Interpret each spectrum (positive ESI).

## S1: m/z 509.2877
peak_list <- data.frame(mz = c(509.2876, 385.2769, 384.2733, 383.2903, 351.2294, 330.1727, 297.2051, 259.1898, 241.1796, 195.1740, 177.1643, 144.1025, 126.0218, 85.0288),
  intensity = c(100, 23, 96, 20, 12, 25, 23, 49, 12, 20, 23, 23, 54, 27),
  label = c("C23H45N2O8S+ precursor", NA, "C21H38NO5+", "C21H39N2O4+", "C16H35N2O4S+", "C16H28NO4S+", "C17H29O4+", "C14H27O4+", "C14H25O3+", "C13H23O+", "C13H21+", "C7H14NO2+", "C2H8NO3S+", "C4H5O2+"))
Identity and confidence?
Ion C23H45N2O8S+, likely [M+H]+ of C23H44N2O8S; structure open. RT 131 s.
Ranked candidates for C23H44N2O8S [M+H]+: C[N+](C)(C)CC(CC(=O)[O-])OC(=O)CCCCCCCCCCCCC(=O)NCCS(=O)(=O)O (in silico) 0.22 | other 0.78

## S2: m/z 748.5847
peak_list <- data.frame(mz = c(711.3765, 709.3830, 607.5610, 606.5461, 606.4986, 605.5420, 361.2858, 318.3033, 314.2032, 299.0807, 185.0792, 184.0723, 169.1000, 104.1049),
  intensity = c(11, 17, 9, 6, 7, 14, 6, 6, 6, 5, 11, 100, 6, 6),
  label = c(NA, NA, NA, NA, NA, NA, "C20H42O3P+", NA, NA, NA, NA, "C5H15NO4P+", "C13H13+", NA))
Annotation?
The ion is C41H83NO8P+. Likely class: Glycerophospholipids. RT 432 s.

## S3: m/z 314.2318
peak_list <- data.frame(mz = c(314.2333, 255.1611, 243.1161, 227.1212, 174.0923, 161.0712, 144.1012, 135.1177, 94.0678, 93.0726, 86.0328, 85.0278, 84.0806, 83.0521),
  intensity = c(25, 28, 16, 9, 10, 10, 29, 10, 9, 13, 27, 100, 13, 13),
  label = c("C17H32NO4+ precursor", NA, NA, NA, NA, NA, "C7H14NO2+", NA, NA, NA, NA, "C4H5O2+", "C5H10N+", NA))
Annotation?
The ion is C17H32NO4+. Likely class: Fatty Acyls. RT 148 s.

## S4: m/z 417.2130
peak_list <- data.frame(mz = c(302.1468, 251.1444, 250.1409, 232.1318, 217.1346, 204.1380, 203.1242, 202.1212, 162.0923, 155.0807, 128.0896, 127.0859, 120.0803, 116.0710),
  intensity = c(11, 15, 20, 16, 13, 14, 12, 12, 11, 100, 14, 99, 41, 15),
  label = c(NA, NA, "C12H18N4O2+•", NA, NA, "C13H18NO+", NA, "C11H14N4+•", NA, "C7H11N2O2+", NA, "C6H11N2O+", "C8H10N+", "C5H10NO2+"))
Which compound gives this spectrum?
Ion C21H29N4O5+, likely [M+H]+ of C21H28N4O5; structure open. Likely class: Polypeptides. RT 117 s.
Ranked candidates for C21H28N4O5 [M+H]+: NCC(=O)N1CCCC1C(=O)NC(Cc1ccccc1)C(=O)N1CCCC1C(=O)O (in silico) 0.22 | other 0.78

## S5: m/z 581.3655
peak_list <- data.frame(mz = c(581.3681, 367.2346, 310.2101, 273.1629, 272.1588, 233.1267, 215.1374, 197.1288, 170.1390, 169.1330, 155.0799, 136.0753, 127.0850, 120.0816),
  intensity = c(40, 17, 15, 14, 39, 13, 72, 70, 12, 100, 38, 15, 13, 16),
  label = c("C28H49N6O7+ precursor", "C18H31N4O4+", NA, NA, "C10H20N6O3+•", "C11H15N5O+•", NA, "C10H17N2O2+", NA, "C9H17N2O+", "C5H9N5O+•", "C8H10NO+", NA, "C8H10N+"))
Annotation?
Ion C28H49N6O7+, likely [M+H]+ of C28H48N6O7; structure open. Likely class: Polypeptides. RT 120 s.
Ranked candidates for C28H48N6O7 [M+H]+: CC(C)CC(NC(=O)C(NC(=O)C1CCCN1)C(C)C)C(=O)NCC(=O)N1CCCC1C(=O)NC(C(=O)O)C(C)C 0.19 | other 0.81

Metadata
Source: Mus musculus
Instrument: impact
Material: feces
Genotype: ApoE knockout
Data set: ApoE-Knockout Mice Hypoxia Antibiotics
